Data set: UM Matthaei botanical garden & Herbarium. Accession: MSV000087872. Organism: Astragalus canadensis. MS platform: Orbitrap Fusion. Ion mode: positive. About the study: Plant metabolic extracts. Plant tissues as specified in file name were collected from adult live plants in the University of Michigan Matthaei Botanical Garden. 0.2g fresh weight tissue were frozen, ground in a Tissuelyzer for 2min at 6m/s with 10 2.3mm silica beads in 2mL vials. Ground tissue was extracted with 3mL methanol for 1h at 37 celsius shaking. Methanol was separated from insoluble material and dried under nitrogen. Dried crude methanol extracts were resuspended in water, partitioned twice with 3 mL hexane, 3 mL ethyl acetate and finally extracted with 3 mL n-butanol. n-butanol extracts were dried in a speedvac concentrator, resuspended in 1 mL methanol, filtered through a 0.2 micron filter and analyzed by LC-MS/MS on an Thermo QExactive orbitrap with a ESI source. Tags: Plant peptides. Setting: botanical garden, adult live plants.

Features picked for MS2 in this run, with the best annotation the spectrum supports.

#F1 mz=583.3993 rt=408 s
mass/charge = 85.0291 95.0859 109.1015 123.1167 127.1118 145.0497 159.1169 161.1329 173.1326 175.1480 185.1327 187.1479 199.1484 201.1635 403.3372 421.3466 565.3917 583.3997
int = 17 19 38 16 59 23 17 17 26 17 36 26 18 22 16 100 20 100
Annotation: Assigned ions: 421.3466 C30H45O+, 127.1118 C8H15O+, 109.1015 C8H13+. Composition C36H55O6+; not identified further.

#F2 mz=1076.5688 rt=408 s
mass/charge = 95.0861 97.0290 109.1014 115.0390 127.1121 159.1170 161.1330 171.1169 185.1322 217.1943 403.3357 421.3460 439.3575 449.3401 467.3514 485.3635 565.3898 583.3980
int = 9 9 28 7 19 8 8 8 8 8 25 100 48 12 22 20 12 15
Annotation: Fragments: 439.3575 C30H47O2+, 421.3460 C30H45O+, 403.3357 C30H43+, 109.1014 C8H13+. Ion C52H86NO22+, likely [M+NH4]+ of C52H82O22; structure open. Likely class: Steroids and steroid derivatives.

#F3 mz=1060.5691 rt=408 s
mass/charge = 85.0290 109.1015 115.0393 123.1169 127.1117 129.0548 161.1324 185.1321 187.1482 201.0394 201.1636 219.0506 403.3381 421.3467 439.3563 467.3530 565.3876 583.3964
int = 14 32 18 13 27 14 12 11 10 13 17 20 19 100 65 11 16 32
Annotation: Fragments: 439.3563 C30H47O2+, 421.3467 C30H45O+, 109.1015 C8H13+. Composition C52H86NO21+; not identified further.

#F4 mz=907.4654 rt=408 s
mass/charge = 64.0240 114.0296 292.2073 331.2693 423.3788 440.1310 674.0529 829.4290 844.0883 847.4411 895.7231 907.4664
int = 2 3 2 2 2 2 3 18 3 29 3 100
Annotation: Not annotated.

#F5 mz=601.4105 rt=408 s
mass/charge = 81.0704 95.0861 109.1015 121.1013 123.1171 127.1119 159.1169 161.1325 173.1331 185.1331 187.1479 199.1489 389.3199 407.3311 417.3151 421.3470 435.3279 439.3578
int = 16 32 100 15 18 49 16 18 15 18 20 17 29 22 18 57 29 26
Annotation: Peaks explained: 435.3279 C30H43O2+, 421.3470 C30H45O+, 389.3199 C29H41+, 127.1119 C8H15O+, 109.1015 C8H13+, 95.0861 C7H11+. Composition C36H57O7+; not identified further.

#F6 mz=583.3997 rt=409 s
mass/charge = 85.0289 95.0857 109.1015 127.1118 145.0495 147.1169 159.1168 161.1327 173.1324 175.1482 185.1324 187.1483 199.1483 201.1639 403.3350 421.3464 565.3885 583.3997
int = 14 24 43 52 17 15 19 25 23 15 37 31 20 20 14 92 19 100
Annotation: Fragment formulas: 421.3464 C30H45O+, 185.1324 C14H17+, 127.1118 C8H15O+, 109.1015 C8H13+. Composition C36H55O6+; not identified further.

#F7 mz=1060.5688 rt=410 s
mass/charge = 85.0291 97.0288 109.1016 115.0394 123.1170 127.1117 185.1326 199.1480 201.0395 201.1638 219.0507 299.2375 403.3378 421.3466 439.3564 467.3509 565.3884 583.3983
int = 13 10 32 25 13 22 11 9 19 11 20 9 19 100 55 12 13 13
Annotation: Assigned ions: 439.3564 C30H47O2+, 421.3466 C30H45O+, 115.0394 C5H7O3+, 109.1016 C8H13+. Ion C52H86NO21+, likely [M+NH4]+ of C52H82O21; structure open.

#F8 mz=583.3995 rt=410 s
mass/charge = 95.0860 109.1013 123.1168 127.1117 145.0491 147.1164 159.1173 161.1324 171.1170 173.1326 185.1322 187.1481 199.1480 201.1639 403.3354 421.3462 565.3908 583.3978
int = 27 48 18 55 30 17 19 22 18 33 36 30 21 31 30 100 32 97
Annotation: Peaks explained: 421.3462 C30H45O+, 127.1117 C8H15O+, 109.1013 C8H13+. Composition C36H55O6+; not identified further.

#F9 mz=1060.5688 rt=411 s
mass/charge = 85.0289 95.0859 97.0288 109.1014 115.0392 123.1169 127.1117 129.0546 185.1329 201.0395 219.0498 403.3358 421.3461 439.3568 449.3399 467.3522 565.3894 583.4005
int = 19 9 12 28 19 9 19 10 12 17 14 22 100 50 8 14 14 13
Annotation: Assigned ions: 439.3568 C30H47O2+, 421.3461 C30H45O+, 403.3358 C30H43+, 127.1117 C8H15O+, 115.0392 C5H7O3+, 109.1014 C8H13+. Ion C52H86NO21+, likely [M+NH4]+ of C52H82O21; structure open.

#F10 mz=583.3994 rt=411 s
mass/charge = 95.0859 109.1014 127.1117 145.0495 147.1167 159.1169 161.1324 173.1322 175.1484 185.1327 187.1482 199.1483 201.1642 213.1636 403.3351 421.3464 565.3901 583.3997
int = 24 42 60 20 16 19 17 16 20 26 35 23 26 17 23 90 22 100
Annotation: Peaks explained: 421.3464 C30H45O+, 187.1482 C14H19+, 127.1117 C8H15O+, 109.1014 C8H13+. Composition C36H55O6+; not identified further.

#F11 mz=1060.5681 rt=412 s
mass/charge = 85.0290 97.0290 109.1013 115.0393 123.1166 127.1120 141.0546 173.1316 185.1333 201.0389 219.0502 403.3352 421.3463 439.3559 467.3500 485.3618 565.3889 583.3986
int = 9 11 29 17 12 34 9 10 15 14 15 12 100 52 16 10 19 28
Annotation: Fragments: 421.3463 C30H45O+, 127.1120 C8H15O+. Ion C52H86NO21+, likely [M+NH4]+ of C52H82O21; structure open.

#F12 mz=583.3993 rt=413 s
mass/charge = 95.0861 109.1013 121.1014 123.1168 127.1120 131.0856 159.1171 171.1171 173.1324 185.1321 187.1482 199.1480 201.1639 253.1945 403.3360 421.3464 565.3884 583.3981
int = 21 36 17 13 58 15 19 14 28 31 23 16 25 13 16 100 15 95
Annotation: Assigned ions: 421.3464 C30H45O+, 127.1120 C8H15O+, 109.1013 C8H13+. Composition C36H55O6+; not identified further.

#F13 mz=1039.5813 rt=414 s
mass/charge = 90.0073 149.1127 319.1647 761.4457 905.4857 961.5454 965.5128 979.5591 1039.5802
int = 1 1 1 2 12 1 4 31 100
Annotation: No confident match or formula.

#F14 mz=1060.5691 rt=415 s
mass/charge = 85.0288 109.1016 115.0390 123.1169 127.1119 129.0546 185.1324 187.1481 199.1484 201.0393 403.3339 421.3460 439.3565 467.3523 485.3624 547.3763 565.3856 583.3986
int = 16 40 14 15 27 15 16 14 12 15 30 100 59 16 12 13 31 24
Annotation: Main product ions: 439.3565 C30H47O2+, 421.3460 C30H45O+. Ion C52H86NO21+, likely [M+NH4]+ of C52H82O21; structure open.

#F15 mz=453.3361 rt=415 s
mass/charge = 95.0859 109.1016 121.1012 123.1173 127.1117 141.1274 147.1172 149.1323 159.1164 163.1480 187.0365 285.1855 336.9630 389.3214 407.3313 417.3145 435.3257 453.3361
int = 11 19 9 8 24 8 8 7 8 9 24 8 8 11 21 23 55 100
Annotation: Assigned ions: 435.3257 C30H43O2+, 417.3145 C30H41O+, 407.3313 C29H43O+, 127.1117 C8H15O+. Composition C30H45O3+; not identified further.

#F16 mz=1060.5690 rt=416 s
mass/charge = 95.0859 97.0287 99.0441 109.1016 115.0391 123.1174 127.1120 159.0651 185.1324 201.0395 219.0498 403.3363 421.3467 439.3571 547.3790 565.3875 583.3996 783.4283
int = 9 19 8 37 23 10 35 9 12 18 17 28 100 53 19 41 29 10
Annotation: Fragments: 439.3571 C30H47O2+, 421.3467 C30H45O+. Ion C52H86NO21+, likely [M+NH4]+ of C52H82O21; structure open.

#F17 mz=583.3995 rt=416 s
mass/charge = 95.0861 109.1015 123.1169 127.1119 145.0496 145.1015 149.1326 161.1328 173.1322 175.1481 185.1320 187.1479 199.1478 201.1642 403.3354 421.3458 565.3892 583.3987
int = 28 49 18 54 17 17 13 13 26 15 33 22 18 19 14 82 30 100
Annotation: Main product ions: 565.3892 C36H53O5+, 421.3458 C30H45O+, 127.1119 C8H15O+, 109.1015 C8H13+. Composition C36H55O6+; not identified further.

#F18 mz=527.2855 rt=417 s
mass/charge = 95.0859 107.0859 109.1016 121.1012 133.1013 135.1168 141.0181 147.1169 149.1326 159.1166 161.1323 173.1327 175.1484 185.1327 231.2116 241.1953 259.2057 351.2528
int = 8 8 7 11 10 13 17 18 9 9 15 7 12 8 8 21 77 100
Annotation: Composition C27H43O10+; not identified further.

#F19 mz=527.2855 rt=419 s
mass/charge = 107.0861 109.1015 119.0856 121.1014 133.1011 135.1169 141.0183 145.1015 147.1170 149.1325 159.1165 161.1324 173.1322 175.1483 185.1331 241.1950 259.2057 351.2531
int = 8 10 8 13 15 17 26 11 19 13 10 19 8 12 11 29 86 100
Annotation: Main product ions: 351.2531 C21H35O4+, 259.2057 C18H27O+, 241.1950 C18H25+, 161.1324 C12H17+, 147.1170 C11H15+, 141.0183 C6H5O4+. Composition C27H43O10+; not identified further.

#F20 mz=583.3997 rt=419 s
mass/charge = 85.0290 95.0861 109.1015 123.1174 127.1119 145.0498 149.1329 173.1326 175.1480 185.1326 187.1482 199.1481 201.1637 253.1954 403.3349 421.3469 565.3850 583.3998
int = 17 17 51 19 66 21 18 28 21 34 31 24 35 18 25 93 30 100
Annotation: Fragments: 421.3469 C30H45O+, 201.1637 C15H21+, 187.1482 C14H19+, 185.1326 C14H17+, 127.1119 C8H15O+, 109.1015 C8H13+. Composition C36H55O6+; not identified further.
